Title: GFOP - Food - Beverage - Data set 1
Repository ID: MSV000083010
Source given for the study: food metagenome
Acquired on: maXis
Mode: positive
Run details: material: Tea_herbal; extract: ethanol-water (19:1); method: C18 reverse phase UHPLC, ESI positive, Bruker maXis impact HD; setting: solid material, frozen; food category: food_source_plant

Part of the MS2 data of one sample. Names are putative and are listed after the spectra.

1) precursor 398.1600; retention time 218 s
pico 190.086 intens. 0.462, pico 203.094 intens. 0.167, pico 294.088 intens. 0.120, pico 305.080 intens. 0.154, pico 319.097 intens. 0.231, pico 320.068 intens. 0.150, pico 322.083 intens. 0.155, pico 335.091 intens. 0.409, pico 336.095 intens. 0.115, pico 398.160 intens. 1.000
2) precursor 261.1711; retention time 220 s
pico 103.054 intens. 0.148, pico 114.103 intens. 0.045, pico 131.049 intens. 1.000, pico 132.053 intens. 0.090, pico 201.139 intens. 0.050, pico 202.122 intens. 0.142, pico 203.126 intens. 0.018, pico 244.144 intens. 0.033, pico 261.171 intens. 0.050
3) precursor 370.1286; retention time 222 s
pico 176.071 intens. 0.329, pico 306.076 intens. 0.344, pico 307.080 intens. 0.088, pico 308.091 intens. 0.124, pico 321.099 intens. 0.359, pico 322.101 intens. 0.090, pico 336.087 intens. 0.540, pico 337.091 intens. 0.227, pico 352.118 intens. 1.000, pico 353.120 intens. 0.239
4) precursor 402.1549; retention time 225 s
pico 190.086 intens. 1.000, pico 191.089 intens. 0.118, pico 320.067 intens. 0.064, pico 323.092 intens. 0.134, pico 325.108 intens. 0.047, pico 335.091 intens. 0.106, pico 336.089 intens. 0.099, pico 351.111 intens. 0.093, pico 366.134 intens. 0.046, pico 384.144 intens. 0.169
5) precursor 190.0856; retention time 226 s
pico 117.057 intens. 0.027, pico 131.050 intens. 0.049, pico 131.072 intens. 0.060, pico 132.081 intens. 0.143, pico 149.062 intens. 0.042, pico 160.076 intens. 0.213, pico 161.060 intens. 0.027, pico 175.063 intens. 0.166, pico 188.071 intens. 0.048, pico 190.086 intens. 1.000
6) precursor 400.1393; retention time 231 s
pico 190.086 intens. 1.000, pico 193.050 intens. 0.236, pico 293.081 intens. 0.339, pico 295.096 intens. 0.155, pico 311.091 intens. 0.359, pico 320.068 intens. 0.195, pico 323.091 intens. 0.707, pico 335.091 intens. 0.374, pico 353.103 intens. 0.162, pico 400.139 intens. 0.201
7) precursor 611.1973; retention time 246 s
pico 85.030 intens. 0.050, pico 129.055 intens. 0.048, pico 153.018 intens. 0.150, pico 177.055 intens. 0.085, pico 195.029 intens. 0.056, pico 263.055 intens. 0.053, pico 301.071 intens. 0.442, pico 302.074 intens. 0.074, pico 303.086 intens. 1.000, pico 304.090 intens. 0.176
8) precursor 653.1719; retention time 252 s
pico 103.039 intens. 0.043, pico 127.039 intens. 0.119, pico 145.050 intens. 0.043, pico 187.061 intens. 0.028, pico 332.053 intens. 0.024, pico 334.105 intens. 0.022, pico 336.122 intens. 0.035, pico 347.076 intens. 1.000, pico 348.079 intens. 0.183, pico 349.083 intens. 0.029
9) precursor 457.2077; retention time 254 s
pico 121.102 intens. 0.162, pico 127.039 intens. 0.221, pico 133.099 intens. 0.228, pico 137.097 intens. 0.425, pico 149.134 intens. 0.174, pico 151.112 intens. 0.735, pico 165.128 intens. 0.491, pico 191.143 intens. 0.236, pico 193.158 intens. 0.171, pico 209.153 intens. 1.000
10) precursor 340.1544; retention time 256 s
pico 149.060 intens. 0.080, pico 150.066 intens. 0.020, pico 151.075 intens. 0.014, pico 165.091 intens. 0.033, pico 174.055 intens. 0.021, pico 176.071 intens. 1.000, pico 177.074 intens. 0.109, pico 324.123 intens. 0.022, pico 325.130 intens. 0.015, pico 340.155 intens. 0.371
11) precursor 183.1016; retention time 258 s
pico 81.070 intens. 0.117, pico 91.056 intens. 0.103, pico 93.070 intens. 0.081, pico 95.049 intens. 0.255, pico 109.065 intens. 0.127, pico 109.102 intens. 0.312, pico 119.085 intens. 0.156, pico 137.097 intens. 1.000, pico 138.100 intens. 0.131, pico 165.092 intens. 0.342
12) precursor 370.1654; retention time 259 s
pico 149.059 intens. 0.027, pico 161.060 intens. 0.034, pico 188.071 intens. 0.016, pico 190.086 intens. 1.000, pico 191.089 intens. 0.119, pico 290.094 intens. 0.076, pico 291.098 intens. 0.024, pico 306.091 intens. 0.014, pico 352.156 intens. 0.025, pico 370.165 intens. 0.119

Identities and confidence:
1 (398.1600): The ion is C22H24NO6+.
Possible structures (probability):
26% COc1ccc2c(c1OC)C(=O)OC2C1c2cc3c(cc2CC[N+]1(C)C)OCO3 as [M]+
6% COc1ccc2c(c1OC)C(=O)OC2C1c2c(cc3c(c2C)OCO3)CCN1C as [M+H]+
68% none of these
Peak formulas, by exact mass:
398.160 precursor
335.091 C20H15O5+
322.083 C19H14O5+•
320.068 C19H12O5+•
319.097 C20H15O4+
203.094 C12H13NO2+•
190.086 C11H12NO2+
2 (261.1711): C14H21N4O+; most likely C14H20N4O as [M+H]+. No structure assigned.
Possible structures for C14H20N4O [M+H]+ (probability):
23% N-[4-(diaminomethylideneamino)butyl]-3-phenylprop-2-enamide, N=C(N)NCCCCNC(=O)C=Cc1ccccc1 (in silico)
77% none of these
Peak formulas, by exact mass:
261.171 precursor
202.122 C13H16NO+
201.139 C13H17N2+
131.049 C9H7O+
114.103 C5H12N3+
103.054 C8H7+
3 (370.1286): The ion is C20H20NO6+.
Peak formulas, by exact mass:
352.118 C20H18NO5+
336.087 C19H14NO5+
306.076 C18H12NO4+
176.071 C10H10NO2+
4 (402.1549): C21H24NO7+; most likely C21H23NO7 as [M+H]+. No structure assigned.
Possible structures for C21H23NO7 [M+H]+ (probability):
17% COc1ccc(C(O)C2c3cc4c(cc3CCN2C)OCO4)c(C(=O)O)c1OC (in silico)
83% none of these
Peak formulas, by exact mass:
384.144 C21H22NO6+
366.134 C21H20NO5+
335.091 C20H15O5+
325.108 C19H17O5+
323.092 C19H15O5+
190.086 C11H12NO2+
5 (190.0856): The ion is C11H12NO2+.
Peak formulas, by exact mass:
190.086 precursor
175.063 C10H9NO2+•
161.060 C10H9O2+
160.076 C10H10NO+
132.081 C9H10N+
131.050 C9H7O+
117.057 C8H7N+•
6 (400.1393): C21H22NO7+; most likely C21H21NO7 as [M+H]+. No structure assigned.
Possible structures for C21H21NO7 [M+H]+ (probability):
17% COc1ccc2c(c1OC)C(=O)OC2C1c2cc3c(cc2CC[N+]1(C)[O-])OCO3 (in silico)
83% none of these
Peak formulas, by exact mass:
400.139 precursor
353.103 C20H17O6+
335.091 C20H15O5+
320.068 C19H12O5+•
311.091 C18H15O5+
295.096 C18H15O4+
293.081 C18H13O4+
193.050 C10H9O4+
190.086 C11H12NO2+
7 (611.1973): Hesperidin, C28H34O15, [M+H]+, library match (level 2). SMILES c12c(O)cc(OC3OC(COC4OC(C)C(O)C(O)C4O)C(O)C(O)C3O)cc1OC(c1ccc(OC)c(O)c1)CC2=O The spectrum does not separate it from Neohesperidin (COc1ccc(C2CC(=O)c3c(O)cc(OC4OC(CO)C(O)C(O)C4OC4OC(C)C(O)C(O)C4O)cc3O2)cc1O).
Peak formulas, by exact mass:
303.086 C16H15O6+
301.071 C16H13O6+
263.055 C13H11O6+
195.029 C9H7O5+
177.055 C10H9O3+
153.018 C7H5O4+
129.055 C6H9O3+
85.030 C4H5O2+
8 (653.1719): The ion is C29H33O17+.
Peak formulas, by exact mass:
347.076 C17H15O8+
145.050 C6H9O4+
127.039 C6H7O3+
103.039 C4H7O3+
9 (457.2077): C22H33O10+; most likely C22H32O10 as [M+H]+. No structure assigned.
Possible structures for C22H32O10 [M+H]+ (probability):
15% CC1=CC(=O)CC(C)(C)C1C=CC(C)OC1OC(COC(=O)CC(=O)O)C(O)C(O)C1O (in silico)
85% none of these
Peak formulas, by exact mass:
209.153 C13H21O2+
193.158 C13H21O+
191.143 C13H19O+
165.128 C11H17O+
151.112 C10H15O+
137.097 C9H13O+
127.039 C6H7O3+
121.102 C9H13+
10 (340.1544): C20H22NO4+; most likely C20H21NO4 as [M+H]+. No structure assigned.
Possible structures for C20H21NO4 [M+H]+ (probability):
26% Canadine, COc1ccc2c(c1OC)CN1CCc3cc4c(cc3C1C2)OCO4
74% none of these
Peak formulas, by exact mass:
340.155 precursor
176.071 C10H10NO2+
149.060 C9H9O2+
11 (183.1016): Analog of Terrein (CCCC1CC(=O)C(=O)C1=O); mass difference +28.0313, +C2H4. Ion C10H15O3+, neutral C10H14O3. Treat the relationship as a lead only.
Peak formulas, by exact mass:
165.092 C10H13O2+
137.097 C9H13O+
119.085 C9H11+
109.102 C8H13+
109.065 C7H9O+
95.049 C6H7O+
93.070 C7H9+
81.070 C6H9+
12 (370.1654): C21H24NO5+; most likely C21H23NO5 as [M+H]+. No structure assigned.
Possible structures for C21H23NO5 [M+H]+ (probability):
15% Canadaline, COc1ccc(CC2c3cc4c(cc3CCN2C)OCO4)c(C=O)c1OC
6% Allocryptopine, COc1ccc2c(c1OC)CN(C)CCc1cc3c(cc1C(=O)C2)OCO3
4% COc1ccc2c(c1OC)COC2C1c2cc3c(cc2CCN1C)OCO3 (in silico)
75% none of these
Peak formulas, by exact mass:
370.165 precursor
190.086 C11H12NO2+
